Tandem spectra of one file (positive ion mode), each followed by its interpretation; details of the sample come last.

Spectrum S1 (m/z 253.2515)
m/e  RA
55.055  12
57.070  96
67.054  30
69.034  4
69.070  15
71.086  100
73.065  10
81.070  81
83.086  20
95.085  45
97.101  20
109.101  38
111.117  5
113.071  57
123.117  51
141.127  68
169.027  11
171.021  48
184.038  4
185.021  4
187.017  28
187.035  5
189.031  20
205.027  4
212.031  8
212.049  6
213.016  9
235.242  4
Ion formula C17H33O+; adduct and structure open. Confidence 0.98. Retention time: 7.9 min.
Peaks:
m/z 55.055 C4H7+ (C13H26O lost)
m/z 57.070 C4H9+ (C13H24O lost)
m/z 67.054 C5H7+ (C12H26O lost)
m/z 69.034 C4H5O+ (C13H28 lost)
m/z 69.070 C5H9+ (C12H24O lost)
m/z 71.086 C5H11+ (C12H22O lost)
m/z 73.065 C4H9O+ (C13H24 lost)
m/z 81.070 C6H9+ (C11H24O lost)
m/z 83.086 C6H11+ (C11H22O lost)
m/z 95.085 C7H11+ (C10H22O lost)
m/z 97.101 C7H13+ (C10H20O lost)
m/z 109.101 C8H13+ (C9H20O lost)
m/z 111.117 C8H15+ (C9H18O lost)
m/z 123.117 C9H15+ (C8H18O lost)
m/z 141.127 C9H17O+ (C8H16 lost)
m/z 235.242 C17H31+ (H2O lost)

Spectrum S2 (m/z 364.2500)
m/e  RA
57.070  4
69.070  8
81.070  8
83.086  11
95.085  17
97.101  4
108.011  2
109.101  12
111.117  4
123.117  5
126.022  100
[M+H]+, C18H37NO4S, CCCCCCCCCCCCCCCC(=O)NCCS(=O)(=O)O, Tau-C16:0 [level 2] The spectrum does not place double bonds or branches. Class: Fatty Acyls. Retention time: 7.7 min.
Peaks:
m/z 57.070 C4H9+
m/z 69.070 C5H9+
m/z 81.070 C6H9+
m/z 83.086 C6H11+
m/z 95.085 C7H11+
m/z 97.101 C7H13+
m/z 108.011 C2H6NO2S+
m/z 109.101 C8H13+
m/z 123.117 C9H15+
m/z 126.022 C2H8NO3S+

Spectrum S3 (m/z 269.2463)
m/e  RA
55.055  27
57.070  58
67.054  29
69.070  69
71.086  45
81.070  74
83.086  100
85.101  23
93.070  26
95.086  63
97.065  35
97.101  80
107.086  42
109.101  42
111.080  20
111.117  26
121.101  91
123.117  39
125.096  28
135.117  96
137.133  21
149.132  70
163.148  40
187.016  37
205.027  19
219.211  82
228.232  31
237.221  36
Ion C17H33O2+, likely [M+H]+ of C17H32O2; structure open. Confidence 0.77. Retention time: 8.0 min.
Peaks:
m/z 55.055 C4H7+
m/z 57.070 C4H9+
m/z 67.054 C5H7+
m/z 69.070 C5H9+
m/z 71.086 C5H11+ (C12H22O2 lost)
m/z 81.070 C6H9+ (C11H24O2 lost)
m/z 83.086 C6H11+ (C11H22O2 lost)
m/z 85.101 C6H13+ (C11H20O2 lost)
m/z 93.070 C7H9+ (C10H24O2 lost)
m/z 95.086 C7H11+ (C10H22O2 lost)
m/z 97.065 C6H9O+ (C11H24O lost)
m/z 97.101 C7H13+ (C10H20O2 lost)
m/z 107.086 C8H11+ (C9H22O2 lost)
m/z 109.101 C8H13+ (C9H20O2 lost)
m/z 111.080 C7H11O+ (C10H22O lost)
m/z 111.117 C8H15+ (C9H18O2 lost)
m/z 121.101 C9H13+ (C8H20O2 lost)
m/z 123.117 C9H15+ (C8H18O2 lost)
m/z 125.096 C8H13O+ (C9H20O lost)
m/z 135.117 C10H15+ (C7H18O2 lost)
m/z 137.133 C10H17+ (C7H16O2 lost)
m/z 219.211 C16H27+ (CH6O2 lost)
m/z 237.221 C16H29O+ (CH4O lost)

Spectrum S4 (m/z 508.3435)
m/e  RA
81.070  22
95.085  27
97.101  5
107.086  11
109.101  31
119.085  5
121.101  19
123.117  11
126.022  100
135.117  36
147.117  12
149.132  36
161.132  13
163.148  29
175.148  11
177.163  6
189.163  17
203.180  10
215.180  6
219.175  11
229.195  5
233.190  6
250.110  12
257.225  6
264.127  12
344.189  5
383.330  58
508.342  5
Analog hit: Taurolithocholic acid | CC(CCC(=O)NCCS(=O)(=O)O)C1CCC2C3CCC4CC(O)CCC4(C)C3CCC12C | [M+H-H2O]+ | delta +42.0470 | +C3H6. Ion formula C29H50NO4S+. The link is tentative. Retention time: 7.6 min.
Peaks:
m/z 81.070 C6H9+
m/z 95.085 C7H11+
m/z 97.101 C7H13+
m/z 107.086 C8H11+
m/z 109.101 C8H13+
m/z 119.085 C9H11+
m/z 121.101 C9H13+
m/z 123.117 C9H15+
m/z 126.022 C2H8NO3S+
m/z 135.117 C10H15+
m/z 147.117 C11H15+
m/z 149.132 C11H17+
m/z 161.132 C12H17+
m/z 163.148 C12H19+
m/z 175.148 C13H19+
m/z 177.163 C13H21+
m/z 189.163 C14H21+
m/z 203.180 C15H23+
m/z 215.180 C16H23+
m/z 219.175 C15H23O+
m/z 229.195 C17H25+
m/z 233.190 C16H25O+
m/z 250.110 C10H20NO4S+
m/z 344.189 C17H30NO4S+ (C12H20 lost)
m/z 383.330 C27H43O+ (C2H7NO3S lost)
m/z 508.342 C29H50NO4S+ (precursor)

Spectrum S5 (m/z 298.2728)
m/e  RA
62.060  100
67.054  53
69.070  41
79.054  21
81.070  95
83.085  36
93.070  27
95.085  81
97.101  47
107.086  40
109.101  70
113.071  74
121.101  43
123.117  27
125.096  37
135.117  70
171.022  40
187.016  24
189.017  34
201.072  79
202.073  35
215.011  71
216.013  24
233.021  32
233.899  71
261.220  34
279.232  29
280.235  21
N-acylethanolamine; NAE 16:1; C18H35NO2; [M+H]+. The chain is known only by its carbons and double bonds. Retention time: 7.6 min.
Peaks:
m/z 62.060 C2H8NO+
m/z 67.054 C5H7+
m/z 69.070 C5H9+
m/z 79.054 C6H7+
m/z 81.070 C6H9+
m/z 83.085 C6H11+
m/z 93.070 C7H9+
m/z 95.085 C7H11+
m/z 97.101 C7H13+
m/z 107.086 C8H11+ (C10H25NO2 lost)
m/z 109.101 C8H13+ (C10H23NO2 lost)
m/z 121.101 C9H13+ (C9H23NO2 lost)
m/z 123.117 C9H15+ (C9H21NO2 lost)
m/z 125.096 C8H13O+ (C10H23NO lost)
m/z 135.117 C10H15+ (C8H21NO2 lost)

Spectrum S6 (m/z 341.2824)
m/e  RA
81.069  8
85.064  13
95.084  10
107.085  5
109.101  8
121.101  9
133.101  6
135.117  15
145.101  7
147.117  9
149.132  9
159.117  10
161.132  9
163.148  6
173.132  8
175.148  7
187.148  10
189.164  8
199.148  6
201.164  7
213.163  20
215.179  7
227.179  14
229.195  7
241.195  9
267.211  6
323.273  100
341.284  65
Ion formula C24H37O+; adduct and structure open. Class: Steroids and steroid derivatives. Confidence 1.00. Retention time: 7.7 min.
Peaks:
m/z 81.069 C6H9+
m/z 85.064 C5H9O+
m/z 107.085 C8H11+
m/z 109.101 C8H13+
m/z 121.101 C9H13+
m/z 133.101 C10H13+
m/z 135.117 C10H15+
m/z 145.101 C11H13+ (C13H24O lost)
m/z 147.117 C11H15+ (C13H22O lost)
m/z 149.132 C11H17+ (C13H20O lost)
m/z 159.117 C12H15+ (C12H22O lost)
m/z 161.132 C12H17+ (C12H20O lost)
m/z 163.148 C12H19+ (C12H18O lost)
m/z 173.132 C13H17+ (C11H20O lost)
m/z 175.148 C13H19+ (C11H18O lost)
m/z 187.148 C14H19+ (C10H18O lost)
m/z 189.164 C14H21+ (C10H16O lost)
m/z 199.148 C15H19+ (C9H18O lost)
m/z 201.164 C15H21+ (C9H16O lost)
m/z 213.163 C16H21+ (C8H16O lost)
m/z 215.179 C16H23+ (C8H14O lost)
m/z 227.179 C17H23+ (C7H14O lost)
m/z 229.195 C17H25+ (C7H12O lost)
m/z 241.195 C18H25+ (C6H12O lost)
m/z 267.211 C20H27+ (C4H10O lost)
m/z 323.273 C24H35+ (H2O lost)
m/z 341.284 C24H37O+ (precursor)

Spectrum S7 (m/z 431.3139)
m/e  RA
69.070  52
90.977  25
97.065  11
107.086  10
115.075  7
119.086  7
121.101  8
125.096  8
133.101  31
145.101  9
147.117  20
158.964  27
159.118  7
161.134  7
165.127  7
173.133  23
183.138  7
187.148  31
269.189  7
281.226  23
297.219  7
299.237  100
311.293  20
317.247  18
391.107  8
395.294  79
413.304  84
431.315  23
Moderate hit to Hecogenin, CC1CCC2(OC1)OC1CC3C4CCC5CC(O)CCC5(C)C4CC(=O)C3(C)C1C2C; C27H42O4 as [M+H]+. The formula is firmer than the structure. Compound class: Lipids and lipid-like molecules > Prenol lipids. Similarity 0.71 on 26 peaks. Retention time: 7.9 min.
Peaks:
m/z 97.065 C6H9O+
m/z 107.086 C8H11+
m/z 119.086 C9H11+
m/z 121.101 C9H13+
m/z 133.101 C10H13+
m/z 145.101 C11H13+
m/z 147.117 C11H15+
m/z 159.118 C12H15+
m/z 173.133 C13H17+
m/z 187.148 C14H19+
m/z 281.226 C21H29+ (C6H14O4 lost)
m/z 299.237 C21H31O+ (C6H12O3 lost)
m/z 317.247 C21H33O2+ (C6H10O2 lost)
m/z 395.294 C27H39O2+ (2 H2O lost)
m/z 413.304 C27H41O3+ (H2O lost)
m/z 431.315 C27H43O4+ (precursor)

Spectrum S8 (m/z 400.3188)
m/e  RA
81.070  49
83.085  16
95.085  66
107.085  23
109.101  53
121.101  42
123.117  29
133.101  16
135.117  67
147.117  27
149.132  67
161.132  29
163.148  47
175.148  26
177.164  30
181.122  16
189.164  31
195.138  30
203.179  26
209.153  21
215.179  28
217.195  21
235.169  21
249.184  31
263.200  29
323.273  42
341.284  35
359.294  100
Level 3: related to the [M+H]+ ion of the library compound, CC(CCC(=O)O)C1CCC2C3CCC4CC(NCC(=O)O)CCC4(C)C3CCC12C, with -H2O2 (-34.0055 Da). That gives C26H41NO2 ([M+H]+). Most simply H2O2 fewer, position undetermined. The formula is firmer than the structure. Retention time: 7.7 min.
Peaks:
m/z 81.070 C6H9+
m/z 83.085 C6H11+
m/z 95.085 C7H11+
m/z 107.085 C8H11+
m/z 109.101 C8H13+
m/z 121.101 C9H13+
m/z 123.117 C9H15+
m/z 133.101 C10H13+
m/z 135.117 C10H15+
m/z 147.117 C11H15+
m/z 149.132 C11H17+
m/z 161.132 C12H17+
m/z 163.148 C12H19+
m/z 175.148 C13H19+
m/z 177.164 C13H21+
m/z 181.122 C11H17O2+
m/z 189.164 C14H21+
m/z 195.138 C12H19O2+
m/z 203.179 C15H23+ (C11H19NO2 lost)
m/z 209.153 C13H21O2+ (C13H21N lost)
m/z 215.179 C16H23+ (C10H19NO2 lost)
m/z 217.195 C16H25+ (C10H17NO2 lost)
m/z 235.169 C15H23O2+ (C11H19N lost)
m/z 249.184 C16H25O2+ (C10H17N lost)
m/z 263.200 C17H27O2+ (C9H15N lost)
m/z 323.273 C24H35+ (C2H7NO2 lost)
m/z 341.284 C24H37O+ (C2H5NO lost)
m/z 359.294 C24H39O2+ (C2H3N lost)

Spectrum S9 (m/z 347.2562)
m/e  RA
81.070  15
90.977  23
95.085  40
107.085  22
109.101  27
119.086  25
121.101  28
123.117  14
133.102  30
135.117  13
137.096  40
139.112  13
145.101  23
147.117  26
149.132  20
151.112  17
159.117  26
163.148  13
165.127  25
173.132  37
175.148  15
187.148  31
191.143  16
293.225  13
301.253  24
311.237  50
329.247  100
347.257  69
Ion formula C22H35O3+; adduct and structure open. Confidence 1.00. Retention time: 7.6 min.
Peaks:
m/z 81.070 C6H9+
m/z 95.085 C7H11+
m/z 107.085 C8H11+
m/z 109.101 C8H13+
m/z 119.086 C9H11+
m/z 121.101 C9H13+
m/z 123.117 C9H15+
m/z 133.102 C10H13+
m/z 135.117 C10H15+
m/z 137.096 C9H13O+
m/z 139.112 C9H15O+
m/z 145.101 C11H13+
m/z 147.117 C11H15+
m/z 149.132 C11H17+ (C11H18O3 lost)
m/z 151.112 C10H15O+ (C12H20O2 lost)
m/z 159.117 C12H15+ (C10H20O3 lost)
m/z 163.148 C12H19+ (C10H16O3 lost)
m/z 165.127 C11H17O+ (C11H18O2 lost)
m/z 173.132 C13H17+ (C9H18O3 lost)
m/z 175.148 C13H19+ (C9H16O3 lost)
m/z 187.148 C14H19+ (C8H16O3 lost)
m/z 191.143 C13H19O+ (C9H16O2 lost)
m/z 293.225 C22H29+ (3 H2O lost)
m/z 301.253 C21H33O+ (CH2O2 lost)
m/z 311.237 C22H31O+ (2 H2O lost)
m/z 329.247 C22H33O2+ (H2O lost)
m/z 347.257 C22H35O3+ (precursor)

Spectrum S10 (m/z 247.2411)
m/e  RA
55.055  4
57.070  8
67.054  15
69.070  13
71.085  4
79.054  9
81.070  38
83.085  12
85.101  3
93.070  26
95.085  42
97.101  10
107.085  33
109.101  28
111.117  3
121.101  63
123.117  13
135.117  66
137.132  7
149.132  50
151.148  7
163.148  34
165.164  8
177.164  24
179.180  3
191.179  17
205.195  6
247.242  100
Ion formula C18H31+; adduct and structure open. Confidence 1.00. Retention time: 7.7 min.
Peaks:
m/z 55.055 C4H7+ (C14H24 lost)
m/z 57.070 C4H9+ (C14H22 lost)
m/z 67.054 C5H7+ (C13H24 lost)
m/z 69.070 C5H9+ (C13H22 lost)
m/z 71.085 C5H11+ (C13H20 lost)
m/z 79.054 C6H7+ (C12H24 lost)
m/z 81.070 C6H9+ (C12H22 lost)
m/z 83.085 C6H11+ (C12H20 lost)
m/z 93.070 C7H9+ (C11H22 lost)
m/z 95.085 C7H11+ (C11H20 lost)
m/z 97.101 C7H13+ (C11H18 lost)
m/z 107.085 C8H11+ (C10H20 lost)
m/z 109.101 C8H13+ (C10H18 lost)
m/z 111.117 C8H15+ (C10H16 lost)
m/z 121.101 C9H13+ (C9H18 lost)
m/z 123.117 C9H15+ (C9H16 lost)
m/z 135.117 C10H15+ (C8H16 lost)
m/z 137.132 C10H17+ (C8H14 lost)
m/z 149.132 C11H17+ (C7H14 lost)
m/z 151.148 C11H19+ (C7H12 lost)
m/z 163.148 C12H19+ (C6H12 lost)
m/z 165.164 C12H21+ (C6H10 lost)
m/z 177.164 C13H21+ (C5H10 lost)
m/z 191.179 C14H23+ (C4H8 lost)
m/z 205.195 C15H25+ (C3H6 lost)
m/z 247.242 C18H31+ (precursor)

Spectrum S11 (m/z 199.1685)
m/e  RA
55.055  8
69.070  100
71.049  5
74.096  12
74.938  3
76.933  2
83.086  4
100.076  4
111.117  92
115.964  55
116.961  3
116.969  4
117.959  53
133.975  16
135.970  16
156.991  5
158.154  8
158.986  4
Ion formula C12H23O2+; adduct and structure open. Confidence 0.95. Retention time: 8.1 min.
Peaks:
m/z 55.055 C4H7+ (C8H16O2 lost)
m/z 69.070 C5H9+ (C7H14O2 lost)
m/z 71.049 C4H7O+ (C8H16O lost)
m/z 83.086 C6H11+ (C6H12O2 lost)
m/z 111.117 C8H15+ (C4H8O2 lost)

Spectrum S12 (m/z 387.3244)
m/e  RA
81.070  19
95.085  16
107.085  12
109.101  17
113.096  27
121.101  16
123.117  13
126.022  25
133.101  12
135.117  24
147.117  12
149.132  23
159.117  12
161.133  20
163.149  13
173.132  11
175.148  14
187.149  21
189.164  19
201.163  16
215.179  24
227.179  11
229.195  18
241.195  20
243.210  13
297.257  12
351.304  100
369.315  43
Ion formula C26H43O2+; adduct and structure open. Class: Steroids and steroid derivatives. Confidence 1.00. Retention time: 8.1 min.
Structure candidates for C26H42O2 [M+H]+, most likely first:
CC(=O)CCCC(C)C1CCC2C3CC=C4CC(O)CCC4(C)C3CCC12C, p=0.08
CCC(=O)CCC(C)C1CCC2C3CC=C4CC(O)CCC4(C)C3CCC12C, p=0.06
something else, p=0.86
Peaks:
m/z 81.070 C6H9+
m/z 95.085 C7H11+
m/z 107.085 C8H11+
m/z 109.101 C8H13+
m/z 113.096 C7H13O+
m/z 121.101 C9H13+
m/z 123.117 C9H15+
m/z 133.101 C10H13+
m/z 135.117 C10H15+
m/z 147.117 C11H15+
m/z 149.132 C11H17+
m/z 159.117 C12H15+
m/z 161.133 C12H17+
m/z 163.149 C12H19+
m/z 173.132 C13H17+
m/z 175.148 C13H19+
m/z 187.149 C14H19+
m/z 189.164 C14H21+ (C12H22O2 lost)
m/z 201.163 C15H21+ (C11H22O2 lost)
m/z 215.179 C16H23+ (C10H20O2 lost)
m/z 227.179 C17H23+ (C9H20O2 lost)
m/z 229.195 C17H25+ (C9H18O2 lost)
m/z 241.195 C18H25+ (C8H18O2 lost)
m/z 243.210 C18H27+ (C8H16O2 lost)
m/z 297.257 C22H33+ (C4H10O2 lost)
m/z 351.304 C26H39+ (2 H2O lost)
m/z 369.315 C26H41O+ (H2O lost)

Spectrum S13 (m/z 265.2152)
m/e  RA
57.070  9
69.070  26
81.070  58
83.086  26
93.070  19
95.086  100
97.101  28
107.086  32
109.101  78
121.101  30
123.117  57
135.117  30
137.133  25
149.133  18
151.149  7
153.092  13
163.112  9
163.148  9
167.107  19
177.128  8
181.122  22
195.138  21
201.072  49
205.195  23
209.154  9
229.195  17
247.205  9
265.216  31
Ion formula C17H29O2+; adduct and structure open. Confidence 1.00. Retention time: 7.9 min.
Peaks:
m/z 57.070 C4H9+
m/z 69.070 C5H9+ (C12H20O2 lost)
m/z 81.070 C6H9+ (C11H20O2 lost)
m/z 83.086 C6H11+ (C11H18O2 lost)
m/z 93.070 C7H9+ (C10H20O2 lost)
m/z 95.086 C7H11+ (C10H18O2 lost)
m/z 97.101 C7H13+ (C10H16O2 lost)
m/z 107.086 C8H11+ (C9H18O2 lost)
m/z 109.101 C8H13+ (C9H16O2 lost)
m/z 121.101 C9H13+ (C8H16O2 lost)
m/z 123.117 C9H15+ (C8H14O2 lost)
m/z 135.117 C10H15+ (C7H14O2 lost)
m/z 137.133 C10H17+ (C7H12O2 lost)
m/z 149.133 C11H17+ (C6H12O2 lost)
m/z 151.149 C11H19+ (C6H10O2 lost)
m/z 153.092 C9H13O2+ (C8H16 lost)
m/z 163.112 C11H15O+ (C6H14O lost)
m/z 163.148 C12H19+ (C5H10O2 lost)
m/z 167.107 C10H15O2+ (C7H14 lost)
m/z 177.128 C12H17O+ (C5H12O lost)
m/z 181.122 C11H17O2+ (C6H12 lost)
m/z 195.138 C12H19O2+ (C5H10 lost)
m/z 205.195 C15H25+ (C2H4O2 lost)
m/z 209.154 C13H21O2+ (C4H8 lost)
m/z 229.195 C17H25+ (2 H2O lost)
m/z 247.205 C17H27O+ (H2O lost)
m/z 265.216 C17H29O2+ (precursor)

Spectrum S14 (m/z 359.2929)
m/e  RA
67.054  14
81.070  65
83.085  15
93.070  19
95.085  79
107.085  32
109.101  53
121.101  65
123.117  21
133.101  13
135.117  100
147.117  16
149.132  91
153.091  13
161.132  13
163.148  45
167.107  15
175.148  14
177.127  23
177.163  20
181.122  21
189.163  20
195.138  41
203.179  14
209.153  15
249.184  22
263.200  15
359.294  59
Ion formula C24H39O2+; adduct and structure open. Class: Steroids and steroid derivatives. Confidence 1.00. Retention time: 7.6 min.
Peaks:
m/z 67.054 C5H7+
m/z 81.070 C6H9+
m/z 83.085 C6H11+
m/z 93.070 C7H9+
m/z 95.085 C7H11+
m/z 107.085 C8H11+
m/z 109.101 C8H13+
m/z 121.101 C9H13+
m/z 123.117 C9H15+
m/z 133.101 C10H13+
m/z 135.117 C10H15+
m/z 147.117 C11H15+
m/z 149.132 C11H17+
m/z 153.091 C9H13O2+
m/z 161.132 C12H17+ (C12H22O2 lost)
m/z 163.148 C12H19+ (C12H20O2 lost)
m/z 167.107 C10H15O2+ (C14H24 lost)
m/z 175.148 C13H19+ (C11H20O2 lost)
m/z 177.127 C12H17O+ (C12H22O lost)
m/z 177.163 C13H21+ (C11H18O2 lost)
m/z 181.122 C11H17O2+ (C13H22 lost)
m/z 189.163 C14H21+ (C10H18O2 lost)
m/z 195.138 C12H19O2+ (C12H20 lost)
m/z 203.179 C15H23+ (C9H16O2 lost)
m/z 209.153 C13H21O2+ (C11H18 lost)
m/z 249.184 C16H25O2+ (C8H14 lost)
m/z 263.200 C17H27O2+ (C7H12 lost)
m/z 359.294 C24H39O2+ (precursor)

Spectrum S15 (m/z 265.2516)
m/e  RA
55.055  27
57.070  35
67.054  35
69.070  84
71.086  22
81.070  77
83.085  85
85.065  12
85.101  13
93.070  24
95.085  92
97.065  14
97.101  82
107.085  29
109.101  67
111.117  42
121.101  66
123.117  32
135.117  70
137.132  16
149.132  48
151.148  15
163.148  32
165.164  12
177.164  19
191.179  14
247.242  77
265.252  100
Ion formula C18H33O+; adduct and structure open. Class: Fatty Acyls. Confidence 1.00. Retention time: 7.7 min.
Peaks:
m/z 55.055 C4H7+
m/z 57.070 C4H9+
m/z 67.054 C5H7+ (C13H26O lost)
m/z 69.070 C5H9+ (C13H24O lost)
m/z 71.086 C5H11+ (C13H22O lost)
m/z 81.070 C6H9+ (C12H24O lost)
m/z 83.085 C6H11+ (C12H22O lost)
m/z 85.065 C5H9O+ (C13H24 lost)
m/z 85.101 C6H13+ (C12H20O lost)
m/z 93.070 C7H9+ (C11H24O lost)
m/z 95.085 C7H11+ (C11H22O lost)
m/z 97.065 C6H9O+ (C12H24 lost)
m/z 97.101 C7H13+ (C11H20O lost)
m/z 107.085 C8H11+ (C10H22O lost)
m/z 109.101 C8H13+ (C10H20O lost)
m/z 111.117 C8H15+ (C10H18O lost)
m/z 121.101 C9H13+ (C9H20O lost)
m/z 123.117 C9H15+ (C9H18O lost)
m/z 135.117 C10H15+ (C8H18O lost)
m/z 137.132 C10H17+ (C8H16O lost)
m/z 149.132 C11H17+ (C7H16O lost)
m/z 151.148 C11H19+ (C7H14O lost)
m/z 163.148 C12H19+ (C6H14O lost)
m/z 165.164 C12H21+ (C6H12O lost)
m/z 177.164 C13H21+ (C5H12O lost)
m/z 191.179 C14H23+ (C4H10O lost)
m/z 247.242 C18H31+ (H2O lost)
m/z 265.252 C18H33O+ (precursor)

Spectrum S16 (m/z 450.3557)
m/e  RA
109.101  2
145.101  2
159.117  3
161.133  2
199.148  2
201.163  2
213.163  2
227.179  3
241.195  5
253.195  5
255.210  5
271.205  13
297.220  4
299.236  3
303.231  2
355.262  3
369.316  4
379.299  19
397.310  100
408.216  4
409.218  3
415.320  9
Level 3: related to the [M+NH4]+ ion of trihydroxycholestanoic acid, CC(CCCC(C)C1CCC2C3C(O)CC4CC(O)CCC4(C)C3CC(O)C12C)C(=O)O, with -H2O (-18.0106 Da). Ion formula C27H48NO4+. The link is tentative. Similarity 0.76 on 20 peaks. Retention time: 7.9 min.
Peaks:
m/z 109.101 C8H13+
m/z 145.101 C11H13+
m/z 159.117 C12H15+
m/z 161.133 C12H17+
m/z 199.148 C15H19+
m/z 201.163 C15H21+
m/z 213.163 C16H21+
m/z 227.179 C17H23+
m/z 241.195 C18H25+
m/z 303.231 C20H31O2+ (C7H17NO2 lost)
m/z 379.299 C27H39O+ (H9NO3 lost)
m/z 397.310 C27H41O2+ (2 H2O + NH3 lost)
m/z 415.320 C27H43O3+ (H2O + NH3 lost)

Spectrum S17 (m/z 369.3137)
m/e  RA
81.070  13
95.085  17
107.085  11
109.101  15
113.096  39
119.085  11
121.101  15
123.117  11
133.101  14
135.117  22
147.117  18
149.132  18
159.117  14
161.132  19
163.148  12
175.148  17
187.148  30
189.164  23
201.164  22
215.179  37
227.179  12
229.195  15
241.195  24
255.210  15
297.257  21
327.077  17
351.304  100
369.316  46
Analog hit: Lithocholic acid | CC(CCC(=O)O)C1CCC2C3CCC4CC(O)CCC4(C)C3CCC12C | [M+H-2H2O]+ | delta +28.0313 | +C2H4. Ion formula C26H41O+. The link is tentative. Possibly an in-source product of S12. Retention time: 8.1 min.
Peaks:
m/z 81.070 C6H9+
m/z 95.085 C7H11+
m/z 107.085 C8H11+
m/z 109.101 C8H13+
m/z 113.096 C7H13O+
m/z 119.085 C9H11+
m/z 121.101 C9H13+
m/z 123.117 C9H15+
m/z 133.101 C10H13+
m/z 135.117 C10H15+
m/z 147.117 C11H15+
m/z 149.132 C11H17+
m/z 159.117 C12H15+
m/z 161.132 C12H17+
m/z 163.148 C12H19+
m/z 175.148 C13H19+ (C13H22O lost)
m/z 187.148 C14H19+ (C12H22O lost)
m/z 189.164 C14H21+ (C12H20O lost)
m/z 201.164 C15H21+ (C11H20O lost)
m/z 215.179 C16H23+ (C10H18O lost)
m/z 227.179 C17H23+ (C9H18O lost)
m/z 229.195 C17H25+ (C9H16O lost)
m/z 241.195 C18H25+ (C8H16O lost)
m/z 255.210 C19H27+ (C7H14O lost)
m/z 351.304 C26H39+ (H2O lost)
m/z 369.316 C26H41O+ (precursor)

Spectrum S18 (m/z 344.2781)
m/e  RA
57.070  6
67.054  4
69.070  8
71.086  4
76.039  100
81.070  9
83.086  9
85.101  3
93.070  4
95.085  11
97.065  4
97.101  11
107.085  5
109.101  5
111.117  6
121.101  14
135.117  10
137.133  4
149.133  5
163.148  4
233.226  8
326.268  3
Ion formula C19H38NO4+; adduct and structure open. Class: Carboxylic acids and derivatives. Confidence 1.00. Retention time: 7.6 min.
Peaks:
m/z 57.070 C4H9+
m/z 67.054 C5H7+
m/z 69.070 C5H9+
m/z 71.086 C5H11+
m/z 76.039 C2H6NO2+
m/z 81.070 C6H9+
m/z 83.086 C6H11+
m/z 95.085 C7H11+
m/z 97.101 C7H13+
m/z 107.085 C8H11+
m/z 109.101 C8H13+
m/z 111.117 C8H15+
m/z 121.101 C9H13+
m/z 135.117 C10H15+
m/z 149.133 C11H17+ (C8H21NO4 lost)
m/z 233.226 C17H29+ (C2H9NO4 lost)

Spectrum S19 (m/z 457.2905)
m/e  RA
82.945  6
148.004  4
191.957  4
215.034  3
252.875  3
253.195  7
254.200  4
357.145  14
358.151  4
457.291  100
No annotation. Retention time: 7.8 min.

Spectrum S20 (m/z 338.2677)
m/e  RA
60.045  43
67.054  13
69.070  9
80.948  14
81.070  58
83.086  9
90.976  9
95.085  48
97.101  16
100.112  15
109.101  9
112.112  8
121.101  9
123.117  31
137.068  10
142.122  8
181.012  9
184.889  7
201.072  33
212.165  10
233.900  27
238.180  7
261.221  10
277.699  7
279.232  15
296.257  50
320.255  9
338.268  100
Ion formula C20H36NO3+; adduct and structure open. Confidence 1.00. Retention time: 7.6 min.
Peaks:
m/z 60.045 C2H6NO+
m/z 67.054 C5H7+
m/z 69.070 C5H9+
m/z 81.070 C6H9+
m/z 83.086 C6H11+
m/z 95.085 C7H11+
m/z 97.101 C7H13+
m/z 100.112 C6H14N+
m/z 109.101 C8H13+
m/z 112.112 C7H14N+
m/z 121.101 C9H13+
m/z 123.117 C9H15+
m/z 142.122 C8H16NO+ (C12H20O2 lost)
m/z 212.165 C12H22NO2+ (C8H14O lost)
m/z 238.180 C14H24NO2+ (C6H12O lost)
m/z 261.221 C18H29O+ (C2H7NO2 lost)
m/z 279.232 C18H31O2+ (C2H5NO lost)
m/z 296.257 C18H34NO2+ (C2H2O lost)
m/z 338.268 C20H36NO3+ (precursor)

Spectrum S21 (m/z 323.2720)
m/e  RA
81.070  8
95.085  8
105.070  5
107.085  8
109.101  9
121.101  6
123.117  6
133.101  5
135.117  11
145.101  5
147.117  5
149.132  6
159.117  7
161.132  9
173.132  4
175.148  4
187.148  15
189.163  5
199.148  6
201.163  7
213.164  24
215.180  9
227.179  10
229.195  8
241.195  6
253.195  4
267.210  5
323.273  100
Ion formula C24H35+; adduct and structure open. Confidence 0.94. Retention time: 7.7 min.
Peaks:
m/z 81.070 C6H9+
m/z 95.085 C7H11+
m/z 105.070 C8H9+
m/z 107.085 C8H11+
m/z 109.101 C8H13+
m/z 121.101 C9H13+
m/z 123.117 C9H15+
m/z 133.101 C10H13+ (C14H22 lost)
m/z 135.117 C10H15+ (C14H20 lost)
m/z 145.101 C11H13+ (C13H22 lost)
m/z 147.117 C11H15+ (C13H20 lost)
m/z 149.132 C11H17+ (C13H18 lost)
m/z 159.117 C12H15+ (C12H20 lost)
m/z 161.132 C12H17+ (C12H18 lost)
m/z 173.132 C13H17+ (C11H18 lost)
m/z 175.148 C13H19+ (C11H16 lost)
m/z 187.148 C14H19+ (C10H16 lost)
m/z 189.163 C14H21+ (C10H14 lost)
m/z 199.148 C15H19+ (C9H16 lost)
m/z 201.163 C15H21+ (C9H14 lost)
m/z 213.164 C16H21+ (C8H14 lost)
m/z 215.180 C16H23+ (C8H12 lost)
m/z 227.179 C17H23+ (C7H12 lost)
m/z 229.195 C17H25+ (C7H10 lost)
m/z 241.195 C18H25+ (C6H10 lost)
m/z 253.195 C19H25+ (C5H10 lost)
m/z 267.210 C20H27+ (C4H8 lost)
m/z 323.273 C24H35+ (precursor)

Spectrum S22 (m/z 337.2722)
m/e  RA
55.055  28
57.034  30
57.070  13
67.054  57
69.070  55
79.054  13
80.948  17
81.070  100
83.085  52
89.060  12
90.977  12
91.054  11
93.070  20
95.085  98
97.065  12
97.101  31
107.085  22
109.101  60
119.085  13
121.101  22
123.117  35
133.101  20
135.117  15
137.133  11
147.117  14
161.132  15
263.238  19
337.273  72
Ion formula C21H37O3+; adduct and structure open. Confidence 1.00. Retention time: 8.1 min.
Peaks:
m/z 55.055 C4H7+
m/z 57.034 C3H5O+
m/z 57.070 C4H9+
m/z 67.054 C5H7+
m/z 69.070 C5H9+
m/z 79.054 C6H7+
m/z 81.070 C6H9+
m/z 83.085 C6H11+
m/z 91.054 C7H7+
m/z 93.070 C7H9+
m/z 95.085 C7H11+
m/z 97.065 C6H9O+
m/z 97.101 C7H13+
m/z 107.085 C8H11+
m/z 109.101 C8H13+
m/z 119.085 C9H11+
m/z 121.101 C9H13+
m/z 123.117 C9H15+
m/z 133.101 C10H13+
m/z 135.117 C10H15+
m/z 137.133 C10H17+
m/z 147.117 C11H15+ (C10H22O3 lost)
m/z 161.132 C12H17+ (C9H20O3 lost)
m/z 263.238 C18H31O+ (C3H6O2 lost)
m/z 337.273 C21H37O3+ (precursor)

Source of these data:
Organism or sample type: Panthera tigris
Mass spectrometer: Q Exactive
Study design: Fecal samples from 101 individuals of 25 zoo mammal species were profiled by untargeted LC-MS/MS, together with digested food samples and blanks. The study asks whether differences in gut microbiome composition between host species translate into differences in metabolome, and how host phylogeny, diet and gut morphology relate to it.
Material: feces
Method: LC-MS/MS, Q Exactive, DDA
Extract: 50% methanol
Dataset: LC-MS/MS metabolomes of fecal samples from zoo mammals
